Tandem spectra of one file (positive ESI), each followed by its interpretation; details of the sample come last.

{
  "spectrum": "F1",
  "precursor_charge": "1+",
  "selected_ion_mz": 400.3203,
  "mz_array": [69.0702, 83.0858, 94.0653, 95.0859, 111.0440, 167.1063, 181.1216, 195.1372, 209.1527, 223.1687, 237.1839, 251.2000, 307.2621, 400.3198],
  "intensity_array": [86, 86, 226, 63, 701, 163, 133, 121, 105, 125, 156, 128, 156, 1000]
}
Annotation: Best ion formula, uncertain: C26H42NO2+. tR 1234 s.
Assigned peaks: 400.3198 = precursor; 307.2621 = C20H35O2+ (loss of C6H7N); 251.2000 = C16H27O2+; 237.1839 = C15H25O2+; 223.1687 = C14H23O2+; 209.1527 = C13H21O2+; 195.1372 = C12H19O2+; 181.1216 = C11H17O2+; 167.1063 = C10H15O2+; 111.0440 = C6H7O2+; 95.0859 = C7H11+; 94.0653 = C6H8N+; 83.0858 = C6H11+; 69.0702 = C5H9+

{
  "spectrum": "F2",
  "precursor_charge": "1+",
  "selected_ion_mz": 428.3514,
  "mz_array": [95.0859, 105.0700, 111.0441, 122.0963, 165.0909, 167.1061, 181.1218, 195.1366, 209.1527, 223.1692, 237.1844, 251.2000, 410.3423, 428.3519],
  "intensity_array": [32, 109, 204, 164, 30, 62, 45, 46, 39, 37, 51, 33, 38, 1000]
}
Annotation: Likely formula C28H45NO2 ([M+H]+, ion C28H46NO2+). tR 1253 s.
Assigned peaks: 428.3519 = precursor; 410.3423 = C28H44NO+ (loss of H2O); 251.2000 = C16H27O2+; 237.1844 = C15H25O2+; 223.1692 = C14H23O2+; 209.1527 = C13H21O2+; 181.1218 = C11H17O2+; 167.1061 = C10H15O2+; 165.0909 = C10H13O2+; 122.0963 = C8H12N+; 111.0441 = C6H7O2+; 105.0700 = C8H9+; 95.0859 = C7H11+

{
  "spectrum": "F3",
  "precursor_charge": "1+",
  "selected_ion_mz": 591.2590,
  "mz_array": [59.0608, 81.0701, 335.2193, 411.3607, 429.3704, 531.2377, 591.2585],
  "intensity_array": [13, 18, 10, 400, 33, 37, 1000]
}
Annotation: Unassigned. tR 1207 s.

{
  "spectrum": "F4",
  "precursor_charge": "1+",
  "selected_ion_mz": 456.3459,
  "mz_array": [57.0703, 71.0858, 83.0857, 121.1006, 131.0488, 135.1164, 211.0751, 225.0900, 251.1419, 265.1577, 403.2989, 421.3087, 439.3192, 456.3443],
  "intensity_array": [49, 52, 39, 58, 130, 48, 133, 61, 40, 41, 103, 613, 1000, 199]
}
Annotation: The ion is C29H46NO3+. tR 1198 s.
Assigned peaks: 456.3443 = precursor; 439.3192 = C29H43O3+ (loss of NH3); 421.3087 = C29H41O2+ (loss of H2O + NH3); 403.2989 = C29H39O+ (loss of 2 H2O + NH3); 225.0900 = C15H13O2+; 211.0751 = C14H11O2+; 135.1164 = C10H15+; 131.0488 = C9H7O+; 121.1006 = C9H13+; 71.0858 = C5H11+; 57.0703 = C4H9+

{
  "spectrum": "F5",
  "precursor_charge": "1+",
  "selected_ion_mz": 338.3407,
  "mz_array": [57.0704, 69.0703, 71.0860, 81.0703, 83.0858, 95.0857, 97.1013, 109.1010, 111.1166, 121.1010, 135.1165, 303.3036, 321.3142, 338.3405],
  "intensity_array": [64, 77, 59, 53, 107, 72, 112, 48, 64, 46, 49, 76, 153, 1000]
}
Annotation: The ion is C22H44NO+. tR 1196 s.
Assigned peaks: 338.3405 = precursor; 321.3142 = C22H41O+ (loss of NH3); 303.3036 = C22H39+ (loss of H2O + NH3); 135.1165 = C10H15+; 121.1010 = C9H13+; 111.1166 = C8H15+; 109.1010 = C8H13+; 97.1013 = C7H13+; 95.0857 = C7H11+; 83.0858 = C6H11+; 81.0703 = C6H9+; 71.0860 = C5H11+; 69.0703 = C5H9+; 57.0704 = C4H9+

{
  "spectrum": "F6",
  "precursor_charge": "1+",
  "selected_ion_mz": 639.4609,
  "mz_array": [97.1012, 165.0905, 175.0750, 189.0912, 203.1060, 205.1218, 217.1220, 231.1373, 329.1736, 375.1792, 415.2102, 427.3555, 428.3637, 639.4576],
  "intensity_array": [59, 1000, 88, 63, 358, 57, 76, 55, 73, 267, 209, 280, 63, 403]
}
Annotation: Best ion formula, uncertain: C40H63O6+. tR 1211 s.
Assigned peaks: 639.4576 = precursor; 427.3555 = C29H47O2+; 415.2102 = C24H31O6+; 375.1792 = C21H27O6+; 329.1736 = C20H25O4+; 231.1373 = C15H19O2+; 217.1220 = C14H17O2+; 205.1218 = C13H17O2+; 203.1060 = C13H15O2+; 189.0912 = C12H13O2+; 175.0750 = C11H11O2+; 165.0905 = C10H13O2+; 97.1012 = C7H13+

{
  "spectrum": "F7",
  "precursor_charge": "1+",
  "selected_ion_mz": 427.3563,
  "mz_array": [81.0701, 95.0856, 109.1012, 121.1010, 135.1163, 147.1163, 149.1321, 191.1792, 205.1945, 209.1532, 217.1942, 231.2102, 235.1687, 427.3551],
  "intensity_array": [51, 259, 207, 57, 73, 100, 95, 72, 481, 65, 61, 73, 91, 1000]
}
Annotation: The ion is C29H47O2+. tR 1258 s.
Assigned peaks: 427.3551 = precursor; 235.1687 = C15H23O2+; 231.2102 = C17H27+; 217.1942 = C16H25+; 209.1532 = C13H21O2+; 205.1945 = C15H25+; 191.1792 = C14H23+; 149.1321 = C11H17+; 147.1163 = C11H15+; 135.1163 = C10H15+; 121.1010 = C9H13+; 109.1012 = C8H13+; 95.0856 = C7H11+; 81.0701 = C6H9+

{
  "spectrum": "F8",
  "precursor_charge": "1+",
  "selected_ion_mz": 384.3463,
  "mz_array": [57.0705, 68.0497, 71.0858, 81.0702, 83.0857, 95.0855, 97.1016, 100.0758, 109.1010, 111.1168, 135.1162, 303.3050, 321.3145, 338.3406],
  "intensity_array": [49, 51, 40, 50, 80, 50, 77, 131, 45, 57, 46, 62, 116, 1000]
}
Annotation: Likely formula C23H45NO3 ([M+H]+, ion C23H46NO3+). Likely class: Fatty Acyls. tR 1195 s.
Assigned peaks: 338.3406 = C22H44NO+ (loss of CH2O2); 321.3145 = C22H41O+ (loss of CH5NO2); 303.3050 = C22H39+ (loss of CH7NO3); 135.1162 = C10H15+; 111.1168 = C8H15+; 109.1010 = C8H13+; 100.0758 = C5H10NO+; 97.1016 = C7H13+; 95.0855 = C7H11+; 83.0857 = C6H11+; 81.0702 = C6H9+; 71.0858 = C5H11+; 68.0497 = C4H6N+; 57.0705 = C4H9+

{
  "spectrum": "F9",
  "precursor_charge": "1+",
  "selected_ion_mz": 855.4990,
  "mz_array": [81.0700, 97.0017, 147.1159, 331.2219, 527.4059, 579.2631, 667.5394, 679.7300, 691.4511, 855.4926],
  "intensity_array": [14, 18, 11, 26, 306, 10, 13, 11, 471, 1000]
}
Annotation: No annotation. tR 1275 s.

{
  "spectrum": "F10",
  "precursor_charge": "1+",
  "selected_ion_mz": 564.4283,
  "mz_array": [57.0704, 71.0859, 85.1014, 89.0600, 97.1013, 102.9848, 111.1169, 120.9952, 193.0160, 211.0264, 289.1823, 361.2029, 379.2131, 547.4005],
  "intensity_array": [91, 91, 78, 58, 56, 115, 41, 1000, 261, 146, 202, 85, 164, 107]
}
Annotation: The ion is C30H62NO6S+. tR 1264 s.
Assigned peaks: 547.4005 = C30H59O6S+ (loss of NH3); 289.1823 = C15H29O3S+; 211.0264 = C6H11O6S+; 193.0160 = C6H9O5S+; 120.9952 = C3H5O3S+; 111.1169 = C8H15+; 102.9848 = C3H3O2S+; 97.1013 = C7H13+; 85.1014 = C6H13+; 71.0859 = C5H11+; 57.0704 = C4H9+

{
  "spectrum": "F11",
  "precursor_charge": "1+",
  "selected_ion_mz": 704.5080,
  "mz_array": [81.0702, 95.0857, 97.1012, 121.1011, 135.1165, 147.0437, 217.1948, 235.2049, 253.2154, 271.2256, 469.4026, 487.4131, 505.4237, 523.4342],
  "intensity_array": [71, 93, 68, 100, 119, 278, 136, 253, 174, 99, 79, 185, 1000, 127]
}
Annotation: The ion is C41H70NO8+. tR 1226 s.
Assigned peaks: 523.4342 = C32H59O5+; 505.4237 = C32H57O4+; 487.4131 = C32H55O3+; 469.4026 = C32H53O2+; 271.2256 = C16H31O3+; 253.2154 = C16H29O2+; 235.2049 = C16H27O+; 217.1948 = C16H25+; 147.0437 = C9H7O2+; 135.1165 = C10H15+; 121.1011 = C9H13+; 97.1012 = C7H13+; 95.0857 = C7H11+; 81.0702 = C6H9+

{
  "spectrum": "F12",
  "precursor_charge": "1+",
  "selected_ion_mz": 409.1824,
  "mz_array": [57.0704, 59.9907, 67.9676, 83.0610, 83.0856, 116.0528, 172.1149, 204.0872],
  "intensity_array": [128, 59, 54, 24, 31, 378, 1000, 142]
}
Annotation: Unknown. tR 1213 s.

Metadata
Species: Solanum asperum
Acquired on: Q Exactive Plus
Preparation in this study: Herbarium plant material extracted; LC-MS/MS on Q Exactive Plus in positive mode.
Material: herbarium plant specimen
Method: positive mode, Q Exactive Plus
Dataset: RFA Herbarium Solanum samples 2018
Keywords: Solanum, Herbarium
